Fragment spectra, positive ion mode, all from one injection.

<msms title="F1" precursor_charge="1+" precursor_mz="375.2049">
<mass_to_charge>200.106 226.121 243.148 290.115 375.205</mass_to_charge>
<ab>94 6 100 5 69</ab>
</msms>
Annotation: C24H27N2O2+; most likely C24H26N2O2 as [M+H]+. No structure assigned. Confidence 0.86. RT = 5.2 min.
Peak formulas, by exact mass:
375.205 = precursor
243.148 = C15H19N2O+
226.121 = C15H16NO+
200.106 = C13H14NO+

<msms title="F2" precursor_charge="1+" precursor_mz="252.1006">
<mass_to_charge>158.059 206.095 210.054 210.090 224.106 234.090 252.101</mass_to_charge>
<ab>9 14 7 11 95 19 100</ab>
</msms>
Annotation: Ion formula C16H14NO2+; adduct and structure open. Confidence 1.00. RT = 5.2 min.
Peak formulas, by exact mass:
252.101 = precursor
234.090 = C16H12NO+
224.106 = C15H14NO+
210.090 = C14H12NO+
210.054 = C13H8NO2+
206.095 = C15H12N+
158.059 = C10H8NO+

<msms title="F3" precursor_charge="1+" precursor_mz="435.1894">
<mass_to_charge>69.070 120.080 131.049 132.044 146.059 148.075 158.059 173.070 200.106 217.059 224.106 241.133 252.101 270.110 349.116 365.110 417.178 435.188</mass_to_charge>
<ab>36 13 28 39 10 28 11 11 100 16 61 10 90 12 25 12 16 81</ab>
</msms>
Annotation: Ion formula C25H27N2O5+; adduct and structure open. Confidence 0.99. RT = 5.2 min.
Peak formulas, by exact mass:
435.188 = precursor
417.178 = C25H25N2O4+
349.116 = C20H17N2O4+
252.101 = C16H14NO2+
241.133 = C15H17N2O+
224.106 = C15H14NO+
217.059 = C11H9N2O3+
200.106 = C13H14NO+
173.070 = C10H9N2O+
158.059 = C10H8NO+
148.075 = C9H10NO+
146.059 = C9H8NO+
132.044 = C8H6NO+
131.049 = C9H7O+
120.080 = C8H10N+
69.070 = C5H9+

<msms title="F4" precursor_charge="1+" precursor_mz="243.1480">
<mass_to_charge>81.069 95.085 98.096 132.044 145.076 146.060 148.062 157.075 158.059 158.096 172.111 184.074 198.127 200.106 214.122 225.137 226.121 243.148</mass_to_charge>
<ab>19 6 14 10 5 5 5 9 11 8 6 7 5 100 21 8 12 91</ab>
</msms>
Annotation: C15H19N2O+; most likely C15H18N2O as [M+H]+. No structure assigned. Confidence 0.97. RT = 5.5 min.
Peak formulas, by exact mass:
243.148 = precursor
226.121 = C15H16NO+
225.137 = C15H17N2+
214.122 = C14H16NO+
200.106 = C13H14NO+
198.127 = C14H16N+
184.074 = C12H10NO+
172.111 = C12H14N+
158.096 = C11H12N+
158.059 = C10H8NO+
157.075 = C10H9N2+
146.060 = C9H8NO+
145.076 = C9H9N2+
132.044 = C8H6NO+
98.096 = C6H12N+
95.085 = C7H11+
81.069 = C6H9+

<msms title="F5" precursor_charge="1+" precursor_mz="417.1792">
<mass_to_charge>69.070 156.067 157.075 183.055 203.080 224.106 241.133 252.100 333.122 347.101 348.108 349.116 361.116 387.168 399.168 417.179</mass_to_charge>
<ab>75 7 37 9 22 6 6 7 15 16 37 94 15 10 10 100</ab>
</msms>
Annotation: Ion formula C25H25N2O4+; adduct and structure open. Confidence 0.97. RT = 5.6 min.
Peak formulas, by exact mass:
417.179 = precursor
399.168 = C25H23N2O3+
387.168 = C24H23N2O3+
361.116 = C21H17N2O4+
349.116 = C20H17N2O4+
348.108 = C20H16N2O4+•
347.101 = C20H15N2O4+
333.122 = C20H17N2O3+
252.100 = C16H14NO2+
241.133 = C15H17N2O+
224.106 = C15H14NO+
203.080 = C11H11N2O2+
183.055 = C11H7N2O+
157.075 = C10H9N2+
69.070 = C5H9+

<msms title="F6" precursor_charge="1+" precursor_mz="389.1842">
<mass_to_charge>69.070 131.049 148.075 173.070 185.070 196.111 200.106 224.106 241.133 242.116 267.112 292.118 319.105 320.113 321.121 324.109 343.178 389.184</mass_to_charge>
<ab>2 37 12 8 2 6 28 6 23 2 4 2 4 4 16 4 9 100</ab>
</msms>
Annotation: Ion formula C24H25N2O3+; adduct and structure open. Confidence 0.93. RT = 5.9 min.
Peak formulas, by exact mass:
389.184 = precursor
343.178 = C23H23N2O+
321.121 = C19H17N2O3+
267.112 = C16H15N2O2+
242.116 = C15H16NO2+
241.133 = C15H17N2O+
224.106 = C15H14NO+
200.106 = C13H14NO+
196.111 = C14H14N+
185.070 = C11H9N2O+
173.070 = C10H9N2O+
148.075 = C9H10NO+
131.049 = C9H7O+
69.070 = C5H9+

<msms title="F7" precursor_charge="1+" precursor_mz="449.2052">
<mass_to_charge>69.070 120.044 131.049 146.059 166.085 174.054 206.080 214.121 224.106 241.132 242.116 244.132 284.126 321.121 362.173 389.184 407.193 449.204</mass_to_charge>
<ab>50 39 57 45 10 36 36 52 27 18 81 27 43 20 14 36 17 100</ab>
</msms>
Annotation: Ion formula C26H29N2O5+; adduct and structure open. Confidence 0.99. RT = 5.9 min.
Peak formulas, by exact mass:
449.204 = precursor
407.193 = C24H27N2O4+
389.184 = C24H25N2O3+
362.173 = C23H24NO3+
321.121 = C19H17N2O3+
284.126 = C17H18NO3+
244.132 = C15H18NO2+
242.116 = C15H16NO2+
241.132 = C15H17N2O+
224.106 = C15H14NO+
214.121 = C14H16NO+
206.080 = C11H12NO3+
174.054 = C10H8NO2+
166.085 = C9H12NO2+
146.059 = C9H8NO+
131.049 = C9H7O+
120.044 = C7H6NO+
69.070 = C5H9+

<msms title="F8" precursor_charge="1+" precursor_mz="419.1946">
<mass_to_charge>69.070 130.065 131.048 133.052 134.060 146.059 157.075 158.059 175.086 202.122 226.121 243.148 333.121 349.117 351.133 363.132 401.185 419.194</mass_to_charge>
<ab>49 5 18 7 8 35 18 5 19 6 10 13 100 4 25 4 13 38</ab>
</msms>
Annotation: C25H27N2O4+; most likely C25H26N2O4 as [M+H]+. No structure assigned. Class: Carboxylic acids and derivatives. Confidence 0.86. RT = 6.4 min.
Peak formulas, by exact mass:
419.194 = precursor
363.132 = C21H19N2O4+
351.133 = C20H19N2O4+
349.117 = C20H17N2O4+
333.121 = C20H17N2O3+
243.148 = C15H19N2O+
226.121 = C15H16NO+
202.122 = C13H16NO+
175.086 = C10H11N2O+
158.059 = C10H8NO+
157.075 = C10H9N2+
146.059 = C9H8NO+
134.060 = C8H8NO+
131.048 = C9H7O+
130.065 = C9H8N+
69.070 = C5H9+
Candidates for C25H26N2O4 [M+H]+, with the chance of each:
9-deoxy-PF1233 B, C=CC(C)(C)C12Nc3ccccc3C1(O)CC1C(=O)OC(Cc3ccccc3)C(=O)N12 17%
other 83%

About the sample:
Organism: Aspergillus sp.
MS platform: LTQ Orbitrap XL
Study design: Aspergillus sp. MEXU 27854, a marine-facultative fungus from sandy intertidal soil, was studied for its secondary metabolites and biosynthetic gene clusters. Crude extract and isolated pure compounds were analysed by LC-MS/MS and molecular networking, together with genome mining.
Sample metadata: strain: MEXU 27854; genome: JAGMTT000000000
Study: Acapulco Bay Aspergillus sp ACA9 for publication
